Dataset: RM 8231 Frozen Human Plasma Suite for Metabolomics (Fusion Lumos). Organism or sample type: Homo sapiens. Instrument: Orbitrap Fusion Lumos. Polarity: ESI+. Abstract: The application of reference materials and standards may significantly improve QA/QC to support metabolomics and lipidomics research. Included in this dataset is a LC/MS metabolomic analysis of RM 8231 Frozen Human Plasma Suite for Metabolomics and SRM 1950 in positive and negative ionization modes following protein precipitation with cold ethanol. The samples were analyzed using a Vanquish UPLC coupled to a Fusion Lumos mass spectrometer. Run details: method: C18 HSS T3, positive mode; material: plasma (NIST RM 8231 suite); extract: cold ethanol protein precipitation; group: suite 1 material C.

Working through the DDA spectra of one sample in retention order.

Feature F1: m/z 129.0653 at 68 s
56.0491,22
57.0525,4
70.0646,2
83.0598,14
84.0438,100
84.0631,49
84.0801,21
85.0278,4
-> The ion is C5H9N2O2+. Likely class: Carboxylic acids and derivatives.
Assigned peaks: 56.0491 C3H6N+ (C2H3NO2 lost); 83.0598 C4H7N2+ (CH2O2 lost); 84.0438 C4H6NO+ (CH3NO lost)
Ranked candidates: Glutamine, NC(=O)CCC(N)C(=O)O as [M+H-H2O]+, p=0.30; 2-Amino-4-cyanobutanoic acid, N#CCCC(N)C(=O)O as [M+H]+, p=0.05; none of these, p=0.65

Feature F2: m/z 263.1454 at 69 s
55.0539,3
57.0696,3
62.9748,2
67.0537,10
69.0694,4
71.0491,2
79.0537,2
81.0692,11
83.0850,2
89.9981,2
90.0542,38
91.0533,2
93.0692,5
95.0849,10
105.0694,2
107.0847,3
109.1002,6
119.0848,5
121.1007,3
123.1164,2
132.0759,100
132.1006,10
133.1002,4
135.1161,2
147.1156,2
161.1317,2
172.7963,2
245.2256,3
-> The ion is C8H19N6O4+.
Assigned peaks: 90.0542 C3H8NO2+; 132.0759 C4H10N3O2+

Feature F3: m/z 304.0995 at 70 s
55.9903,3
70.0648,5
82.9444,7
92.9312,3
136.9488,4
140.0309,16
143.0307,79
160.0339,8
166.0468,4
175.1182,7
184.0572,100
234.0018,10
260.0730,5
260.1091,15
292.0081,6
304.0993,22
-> C10H19NNaO8+; most likely C10H19NO8 as [M+Na]+. No structure assigned.
Assigned peaks: 70.0648 C4H8N+; 140.0309 C4H7NNaO3+; 143.0307 C4H8NaO4+; 184.0572 C6H11NNaO4+; 260.0730 C8H15NNaO7+ (C2H4O lost); 260.1091 C9H19NNaO6+ (CO2 lost); 304.0993 C10H19NNaO8+ (precursor)
Ranked candidates for C10H19NO8 [M+Na]+: CC(O)C(NC(C=O)C(O)C(O)C(O)CO)C(=O)O (in silico), p=0.21; none of these, p=0.79

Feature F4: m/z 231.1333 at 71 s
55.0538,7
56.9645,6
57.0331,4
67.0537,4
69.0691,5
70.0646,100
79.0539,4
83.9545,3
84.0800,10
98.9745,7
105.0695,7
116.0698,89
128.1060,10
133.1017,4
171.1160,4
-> The ion is C10H19N2O4+.
Assigned peaks: 55.0538 C4H7+; 57.0331 C3H5O+; 69.0691 C5H9+; 70.0646 C4H8N+; 84.0800 C5H10N+; 105.0695 C8H9+; 116.0698 C5H10NO2+; 128.1060 C7H14NO+

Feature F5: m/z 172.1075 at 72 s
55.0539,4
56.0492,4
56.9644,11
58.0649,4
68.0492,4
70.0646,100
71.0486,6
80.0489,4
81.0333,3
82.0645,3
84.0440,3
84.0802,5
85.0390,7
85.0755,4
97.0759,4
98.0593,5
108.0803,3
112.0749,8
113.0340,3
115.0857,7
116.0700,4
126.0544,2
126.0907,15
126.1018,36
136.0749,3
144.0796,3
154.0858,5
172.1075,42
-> The ion is C7H14N3O2+.
Assigned peaks: 56.0492 C3H6N+; 58.0649 C3H8N+; 70.0646 C4H8N+; 71.0486 C4H7O+; 84.0802 C5H10N+ (C2H4N2O2 lost); 85.0390 C3H5N2O+ (C4H9NO lost); 98.0593 C5H8NO+ (C2H6N2O lost); 112.0749 C6H10NO+ (CH4N2O lost); 115.0857 C5H11N2O+ (C2H3NO lost); 116.0700 C5H10NO2+ (C2H4N2 lost); 126.1018 C6H12N3+ (CH2O2 lost); 172.1075 C7H14N3O2+ (precursor)

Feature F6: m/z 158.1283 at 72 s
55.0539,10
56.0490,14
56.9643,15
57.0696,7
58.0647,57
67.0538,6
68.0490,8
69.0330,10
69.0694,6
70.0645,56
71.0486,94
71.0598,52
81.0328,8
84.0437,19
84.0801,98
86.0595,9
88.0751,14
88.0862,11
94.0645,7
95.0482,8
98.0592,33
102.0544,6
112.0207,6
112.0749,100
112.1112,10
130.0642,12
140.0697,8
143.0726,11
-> The ion is C7H16N3O+. May be an in-source fragment.
Assigned peaks: 55.0539 C4H7+; 56.0490 C3H6N+; 57.0696 C4H9+; 58.0647 C3H8N+; 67.0538 C5H7+ (C2H9N3O lost); 68.0490 C4H6N+ (C3H10N2O lost); 69.0330 C4H5O+ (C3H11N3 lost); 69.0694 C5H9+ (C2H7N3O lost); 70.0645 C4H8N+ (C3H8N2O lost); 71.0486 C4H7O+ (C3H9N3 lost); 71.0598 C3H7N2+ (C4H9NO lost); 81.0328 C5H5O+ (C2H11N3 lost); 84.0437 C4H6NO+ (C3H10N2 lost); 84.0801 C5H10N+ (C2H6N2O lost); 86.0595 C4H8NO+ (C3H8N2 lost); 88.0751 C4H10NO+ (C3H6N2 lost); 88.0862 C3H10N3+ (C4H6O lost); 94.0645 C6H8N+ (CH8N2O lost); 98.0592 C5H8NO+ (C2H8N2 lost); 112.0749 C6H10NO+ (CH6N2 lost)

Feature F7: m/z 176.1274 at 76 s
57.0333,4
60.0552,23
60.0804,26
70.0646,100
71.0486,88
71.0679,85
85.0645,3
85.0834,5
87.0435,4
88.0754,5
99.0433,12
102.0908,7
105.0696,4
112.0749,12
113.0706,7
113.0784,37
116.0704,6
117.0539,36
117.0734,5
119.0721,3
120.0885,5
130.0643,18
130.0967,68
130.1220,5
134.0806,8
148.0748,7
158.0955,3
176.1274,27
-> The ion is C8H18NO3+.
Assigned peaks: 60.0804 C3H10N+; 70.0646 C4H8N+; 71.0486 C4H7O+; 88.0754 C4H10NO+ (C4H8O2 lost); 99.0433 C5H7O2+ (C3H11NO lost); 102.0908 C5H12NO+ (C3H6O2 lost); 112.0749 C6H10NO+ (C2H8O2 lost); 116.0704 C5H10NO2+ (C3H8O lost); 117.0539 C5H9O3+ (C3H9N lost); 130.1220 C7H16NO+ (CH2O2 lost); 134.0806 C5H12NO3+ (C3H6 lost); 176.1274 C8H18NO3+ (precursor)

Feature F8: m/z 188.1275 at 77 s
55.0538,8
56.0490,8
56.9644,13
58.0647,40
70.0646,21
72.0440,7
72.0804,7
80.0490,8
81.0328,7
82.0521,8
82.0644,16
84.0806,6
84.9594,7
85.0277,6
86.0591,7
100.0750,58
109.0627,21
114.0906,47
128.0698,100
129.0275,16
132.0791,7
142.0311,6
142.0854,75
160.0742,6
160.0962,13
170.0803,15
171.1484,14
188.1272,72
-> The ion is C9H18NO3+.
Assigned peaks: 55.0538 C4H7+; 56.0490 C3H6N+; 58.0647 C3H8N+; 70.0646 C4H8N+; 72.0440 C3H6NO+; 72.0804 C4H10N+; 80.0490 C5H6N+; 81.0328 C5H5O+; 82.0644 C5H8N+; 84.0806 C5H10N+; 85.0277 C4H5O2+; 86.0591 C4H8NO+; 100.0750 C5H10NO+ (C4H8O2 lost); 114.0906 C6H12NO+ (C3H6O2 lost); 128.0698 C6H10NO2+ (C3H8O lost); 142.0854 C7H12NO2+ (C2H6O lost); 160.0962 C7H14NO3+ (C2H4 lost); 188.1272 C9H18NO3+ (precursor)

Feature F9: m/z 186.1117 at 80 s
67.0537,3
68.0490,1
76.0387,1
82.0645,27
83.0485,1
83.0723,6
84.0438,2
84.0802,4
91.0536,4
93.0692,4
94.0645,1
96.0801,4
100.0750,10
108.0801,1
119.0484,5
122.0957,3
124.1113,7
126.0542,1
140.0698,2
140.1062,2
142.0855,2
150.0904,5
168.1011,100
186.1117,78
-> Formula C9H15NO3, ion [M+H]+. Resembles Ecgonine (CN1C2CCC1C(C(=O)O)C(O)C2) but not peak for peak; possibly an isomer. (Alkaloids and derivatives / Tropane alkaloids).
Assigned peaks: 82.0645 C5H8N+; 93.0692 C7H9+ (C2H7NO3 lost); 100.0750 C5H10NO+ (C4H6O2 lost); 124.1113 C8H14N+ (CH2O3 lost); 142.0855 C7H12NO2+ (C2H4O lost); 168.1011 C9H14NO2+ (H2O lost); 186.1117 C9H16NO3+ (precursor)

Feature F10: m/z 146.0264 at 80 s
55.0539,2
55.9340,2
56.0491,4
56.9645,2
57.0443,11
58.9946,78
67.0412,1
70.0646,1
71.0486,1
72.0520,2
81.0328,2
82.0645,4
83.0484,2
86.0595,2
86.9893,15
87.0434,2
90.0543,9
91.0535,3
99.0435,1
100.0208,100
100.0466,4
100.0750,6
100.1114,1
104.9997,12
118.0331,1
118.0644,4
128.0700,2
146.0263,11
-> The ion is C5H8NO2S+. Likely class: Carboxylic acids and derivatives. May be an in-source fragment.
Assigned peaks: 56.0491 C3H6N+ (C2H2O2S lost); 58.9946 C2H3S+ (C3H5NO2 lost); 82.0645 C5H8N+ (O2S lost); 86.9893 C3H3OS+ (C2H5NO lost); 100.0208 C4H6NS+ (CH2O2 lost); 104.9997 C3H5O2S+ (C2H3N lost); 146.0263 C5H8NO2S+ (precursor)

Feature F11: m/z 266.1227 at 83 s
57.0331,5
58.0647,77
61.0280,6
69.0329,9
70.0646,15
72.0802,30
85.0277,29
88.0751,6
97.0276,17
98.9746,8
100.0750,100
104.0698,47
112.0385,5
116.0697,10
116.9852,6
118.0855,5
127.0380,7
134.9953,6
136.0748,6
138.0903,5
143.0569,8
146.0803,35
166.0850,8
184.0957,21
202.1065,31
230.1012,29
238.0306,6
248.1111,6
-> The ion is C10H20NO7+.
Assigned peaks: 57.0331 C3H5O+; 58.0647 C3H8N+; 61.0280 C2H5O2+; 69.0329 C4H5O+; 70.0646 C4H8N+; 72.0802 C4H10N+; 85.0277 C4H5O2+; 88.0751 C4H10NO+; 97.0276 C5H5O2+; 100.0750 C5H10NO+; 104.0698 C4H10NO2+; 112.0385 C5H6NO2+; 116.0697 C5H10NO2+; 118.0855 C5H12NO2+; 127.0380 C6H7O3+; 136.0748 C8H10NO+; 138.0903 C8H12NO+; 146.0803 C6H12NO3+; 166.0850 C9H12NO2+; 184.0957 C9H14NO3+ (CH6O4 lost); 202.1065 C9H16NO4+ (CH2O2 + H2O lost); 230.1012 C10H16NO5+ (2 H2O lost); 248.1111 C10H18NO6+ (H2O lost)

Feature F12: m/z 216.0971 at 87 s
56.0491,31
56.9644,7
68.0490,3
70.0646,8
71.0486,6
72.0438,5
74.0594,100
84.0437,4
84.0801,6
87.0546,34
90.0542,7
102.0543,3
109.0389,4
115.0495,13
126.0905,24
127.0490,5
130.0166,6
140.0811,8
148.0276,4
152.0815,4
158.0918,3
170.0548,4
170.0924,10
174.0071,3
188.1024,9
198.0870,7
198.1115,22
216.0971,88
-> The ion is C8H14N3O4+.
Assigned peaks: 56.0491 C3H6N+; 70.0646 C4H8N+; 71.0486 C4H7O+; 72.0438 C3H6NO+; 74.0594 C3H8NO+; 84.0801 C5H10N+; 87.0546 C3H7N2O+; 90.0542 C3H8NO2+; 115.0495 C4H7N2O2+; 126.0905 C7H12NO+ (CH2N2O3 lost); 127.0490 C5H7N2O2+ (C3H7NO2 lost); 140.0811 C6H10N3O+ (C2H4O3 lost); 170.0548 C6H8N3O3+ (C2H6O lost); 188.1024 C7H14N3O3+ (CO lost); 216.0971 C8H14N3O4+ (precursor)

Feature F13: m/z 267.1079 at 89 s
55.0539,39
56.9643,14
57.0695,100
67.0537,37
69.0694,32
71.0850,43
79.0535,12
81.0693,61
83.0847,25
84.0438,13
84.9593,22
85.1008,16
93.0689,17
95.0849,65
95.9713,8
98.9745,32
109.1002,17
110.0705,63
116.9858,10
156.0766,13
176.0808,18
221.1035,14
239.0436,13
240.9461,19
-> C11H15N4O4+; most likely C11H14N4O4 as [M+H]+. No structure assigned. Likely class: Carboxylic acids and derivatives.
Assigned peaks: 55.0539 C4H7+; 57.0695 C4H9+; 67.0537 C5H7+; 69.0694 C5H9+; 71.0850 C5H11+; 79.0535 C6H7+; 81.0693 C6H9+; 83.0847 C6H11+; 84.0438 C4H6NO+; 93.0689 C7H9+; 95.0849 C7H11+; 109.1002 C8H13+; 110.0705 C5H8N3+; 176.0808 C9H10N3O+ (C2H5NO3 lost)
Ranked candidates for C11H14N4O4 [M+H]+: O=C1CCC(C(=O)NC(Cc2cnc[nH]2)C(=O)O)N1, p=0.10; none of these, p=0.90

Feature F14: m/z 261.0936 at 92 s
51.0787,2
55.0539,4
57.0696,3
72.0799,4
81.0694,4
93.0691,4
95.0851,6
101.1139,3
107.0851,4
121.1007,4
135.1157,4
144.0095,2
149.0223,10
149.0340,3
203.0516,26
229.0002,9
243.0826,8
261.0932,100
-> C9H18NaO7+; most likely C9H18O7 as [M+Na]+. No structure assigned. Likely class: Fatty Acyls.
Assigned peaks: 55.0539 C4H7+; 57.0696 C4H9+; 81.0694 C6H9+; 93.0691 C7H9+; 95.0851 C7H11+; 107.0851 C8H11+; 203.0516 C6H12NaO6+ (C3H6O lost); 243.0826 C9H16NaO6+ (H2O lost); 261.0932 C9H18NaO7+ (precursor)
Ranked candidates for C9H18O7 [M+Na]+: 4,5,6,7,8,9-hexahydroxynonan-2-one, CC(=O)CC(O)C(O)C(O)C(O)C(O)CO, p=0.17; none of these, p=0.83

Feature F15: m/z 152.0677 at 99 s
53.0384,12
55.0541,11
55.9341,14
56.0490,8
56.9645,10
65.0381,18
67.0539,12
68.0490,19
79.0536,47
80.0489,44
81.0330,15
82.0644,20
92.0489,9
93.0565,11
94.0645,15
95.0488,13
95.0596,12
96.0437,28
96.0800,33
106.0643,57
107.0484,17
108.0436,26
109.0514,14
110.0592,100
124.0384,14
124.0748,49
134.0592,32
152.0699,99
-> The ion is C6H11NNaO2+. This ion alone may not settle the call.
Assigned peaks: 53.0384 C4H5+ (C2H6NNaO2 lost); 55.0541 C4H7+ (C2H4NNaO2 lost); 56.0490 C3H6N+ (C3H5NaO2 lost); 65.0381 C5H5+ (CH6NNaO2 lost); 67.0539 C5H7+ (CH4NNaO2 lost); 68.0490 C4H6N+ (C2H5NaO2 lost); 79.0536 C6H7+ (H4NNaO2 lost); 80.0489 C5H6N+ (CH5NaO2 lost); 81.0330 C5H5O+ (CH6NNaO lost); 82.0644 C5H8N+ (CH3NaO2 lost); 92.0489 C6H6N+ (H5NaO2 lost); 93.0565 C6H7N+•; 94.0645 C6H8N+ (H3NaO2 lost); 95.0488 C6H7O+ (H4NNaO lost); 96.0437 C5H6NO+ (CH5NaO lost); 110.0592 C6H8NO+ (H3NaO lost)

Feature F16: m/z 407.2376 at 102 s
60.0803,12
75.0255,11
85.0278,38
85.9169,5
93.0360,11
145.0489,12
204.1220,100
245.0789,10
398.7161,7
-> The ion is C18H35N2O8+.
Assigned peaks: 60.0803 C3H10N+; 85.0278 C4H5O2+; 145.0489 C6H9O4+; 204.1220 C9H18NO4+

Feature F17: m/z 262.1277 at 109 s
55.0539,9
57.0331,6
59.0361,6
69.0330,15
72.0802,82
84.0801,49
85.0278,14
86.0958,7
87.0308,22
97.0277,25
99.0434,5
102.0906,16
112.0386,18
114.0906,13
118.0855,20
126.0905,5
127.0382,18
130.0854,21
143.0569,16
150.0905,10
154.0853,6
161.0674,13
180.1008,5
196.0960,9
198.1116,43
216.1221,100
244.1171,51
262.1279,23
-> The ion is C11H20NO6+.
Assigned peaks: 55.0539 C4H7+; 57.0331 C3H5O+; 69.0330 C4H5O+; 72.0802 C4H10N+; 84.0801 C5H10N+; 85.0278 C4H5O2+; 86.0958 C5H12N+; 97.0277 C5H5O2+; 99.0434 C5H7O2+; 102.0906 C5H12NO+; 112.0386 C5H6NO2+; 114.0906 C6H12NO+; 118.0855 C5H12NO2+; 126.0905 C7H12NO+; 127.0382 C6H7O3+; 130.0854 C6H12NO2+; 150.0905 C9H12NO+; 154.0853 C8H12NO2+; 180.1008 C10H14NO2+ (CH6O4 lost); 196.0960 C10H14NO3+ (CH6O3 lost); 198.1116 C10H16NO3+ (CH2O2 + H2O lost); 216.1221 C10H18NO4+ (CH2O2 lost); 244.1171 C11H18NO5+ (H2O lost); 262.1279 C11H20NO6+ (precursor)

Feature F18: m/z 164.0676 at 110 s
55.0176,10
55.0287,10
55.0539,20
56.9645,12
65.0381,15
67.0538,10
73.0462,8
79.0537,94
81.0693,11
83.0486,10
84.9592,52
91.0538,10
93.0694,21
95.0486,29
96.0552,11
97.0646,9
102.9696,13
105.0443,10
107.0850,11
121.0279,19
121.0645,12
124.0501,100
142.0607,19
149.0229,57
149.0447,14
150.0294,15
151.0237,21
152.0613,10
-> The ion is C7H11NNaO2+. This ion alone may not settle the call.
Assigned peaks: 55.0176 C3H3O+; 55.0539 C4H7+; 65.0381 C5H5+ (C2H6NNaO2 lost); 67.0538 C5H7+ (C2H4NNaO2 lost); 79.0537 C6H7+ (CH4NNaO2 lost); 81.0693 C6H9+ (CH2NNaO2 lost); 83.0486 C5H7O+ (C2H4NNaO lost); 91.0538 C7H7+ (H4NNaO2 lost); 93.0694 C7H9+ (H2NNaO2 lost); 95.0486 C6H7O+ (CH4NNaO lost); 97.0646 C6H9O+ (CH2NNaO lost); 124.0501 C7H8O2+•

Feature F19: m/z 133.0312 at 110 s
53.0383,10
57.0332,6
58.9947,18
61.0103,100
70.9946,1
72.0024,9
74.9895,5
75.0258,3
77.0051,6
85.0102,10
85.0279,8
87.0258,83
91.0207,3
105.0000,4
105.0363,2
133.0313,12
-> The ion is C5H9O2S+. Likely class: Lactones.
Assigned peaks: 53.0383 C4H5+ (CH4O2S lost); 57.0332 C3H5O+ (C2H4OS lost); 58.9947 C2H3S+ (C3H6O2 lost); 61.0103 C2H5S+ (C3H4O2 lost); 74.9895 C2H3OS+ (C3H6O lost); 77.0051 C2H5OS+ (C3H4O lost); 85.0102 C4H5S+ (CH4O2 lost); 85.0279 C4H5O2+ (CH4S lost); 87.0258 C4H7S+ (CH2O2 lost); 133.0313 C5H9O2S+ (precursor)

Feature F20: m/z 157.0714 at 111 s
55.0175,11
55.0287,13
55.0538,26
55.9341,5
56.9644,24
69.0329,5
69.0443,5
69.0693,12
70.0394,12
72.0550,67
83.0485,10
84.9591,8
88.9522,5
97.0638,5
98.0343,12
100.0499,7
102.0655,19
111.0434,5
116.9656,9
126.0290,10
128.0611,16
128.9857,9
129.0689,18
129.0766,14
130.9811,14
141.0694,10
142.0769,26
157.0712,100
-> The ion is C5H9N4O2+. May be an in-source fragment.
Assigned peaks: 55.0175 C3H3O+; 55.0287 C2H3N2+; 69.0443 C3H5N2+ (C2H4N2O2 lost); 98.0343 C3H4N3O+ (C2H5NO lost); 100.0499 C3H6N3O+ (C2H3NO lost); 102.0655 C3H8N3O+ (C2HNO lost); 126.0290 C4H4N3O2+ (CH5N lost); 129.0766 C4H9N4O+ (CO lost); 157.0712 C5H9N4O2+ (precursor)

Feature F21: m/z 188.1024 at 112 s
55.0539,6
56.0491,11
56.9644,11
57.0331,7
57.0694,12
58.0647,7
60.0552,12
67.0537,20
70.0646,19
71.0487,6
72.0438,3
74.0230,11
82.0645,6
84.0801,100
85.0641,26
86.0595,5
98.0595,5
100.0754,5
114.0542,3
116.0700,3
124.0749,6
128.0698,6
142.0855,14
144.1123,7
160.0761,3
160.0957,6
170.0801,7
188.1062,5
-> The ion is C7H14N3O3+.
Assigned peaks: 55.0539 C4H7+; 56.0491 C3H6N+; 57.0331 C3H5O+; 57.0694 C4H9+; 58.0647 C3H8N+; 67.0537 C5H7+; 70.0646 C4H8N+; 71.0487 C4H7O+; 74.0230 C2H4NO2+; 82.0645 C5H8N+; 84.0801 C5H10N+; 85.0641 C5H9O+; 86.0595 C4H8NO+; 98.0595 C5H8NO+ (C2H6N2O2 lost); 100.0754 C5H10NO+ (C2H4N2O2 lost); 128.0698 C6H10NO2+ (CH4N2O lost); 144.1123 C6H14N3O+ (CO2 lost)

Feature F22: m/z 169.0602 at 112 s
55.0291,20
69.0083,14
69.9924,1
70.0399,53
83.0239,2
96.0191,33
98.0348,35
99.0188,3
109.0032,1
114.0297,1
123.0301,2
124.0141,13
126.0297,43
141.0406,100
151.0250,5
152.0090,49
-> C7H9N2O3+; most likely C7H8N2O3 as [M+H]+. No structure assigned.
Assigned peaks: 55.0291 C2H3N2+; 69.0083 C2HN2O+; 96.0191 C5H4O2+•; 124.0141 C6H4O3+•; 126.0297 C6H6O3+•; 141.0406 C6H7NO3+•
